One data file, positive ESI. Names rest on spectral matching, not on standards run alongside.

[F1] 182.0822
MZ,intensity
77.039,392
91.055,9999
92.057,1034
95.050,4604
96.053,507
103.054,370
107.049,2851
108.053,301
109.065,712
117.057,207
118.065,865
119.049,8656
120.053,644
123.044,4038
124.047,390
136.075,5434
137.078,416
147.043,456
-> Putatively Tyrosine (C9H11NO3, [M+H]+): NC(Cc1ccc(O)cc1)C(=O)O. Compound class: Organic acids and derivatives > Carboxylic acids and derivatives. Retention time: 34 s.
Annotated peaks: 147.043: C9H7O2+ (H2O + NH3 lost) | 136.075: C8H10NO+ tyrosine immonium | 123.044: C7H7O2+ (C2H5NO lost) | 119.049: C8H7O+ (CH5NO2 lost) | 109.065: C7H9O+ (*Cc1ccc(O)cc1) | 107.049: C7H7O+ hydroxybenzyl | 95.050: C6H7O+ (*c1ccc(O)cc1) | 91.055: C7H7+ benzyl/tropylium | 77.039: C6H5+ phenyl

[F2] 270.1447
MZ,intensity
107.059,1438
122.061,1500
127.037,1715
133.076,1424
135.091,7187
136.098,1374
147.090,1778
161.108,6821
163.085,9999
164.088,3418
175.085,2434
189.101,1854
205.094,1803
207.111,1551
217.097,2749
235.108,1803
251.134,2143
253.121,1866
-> Best ion formula, uncertain: C12H20N3O4+. Retention time: 231 s.
Annotated peaks: 235.108: C12H15N2O3+ (H2O + NH3 lost) | 217.097: C12H13N2O2+ (2 H2O + NH3 lost) | 207.111: C11H15N2O2+ (CH5NO2 lost) | 189.101: C11H13N2O+ (CH7NO3 lost) | 163.085: C9H11N2O+ | 161.108: C10H13N2+ | 147.090: C9H11N2+ | 135.091: C8H11N2+ | 133.076: C8H9N2+ | 127.037: C4H5N3O2+•

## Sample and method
Organism: Solanum tuberosum
MS platform: maXis Impact
Run details: method: C18 reversed-phase, positive polarity, maXis Impact; treatment: Fries; strain: All Blue; material: potato tuber; flesh color: Purple
Study: Potato Metabolites - C18-LC-MS/MS - Positive Polarity
Accession: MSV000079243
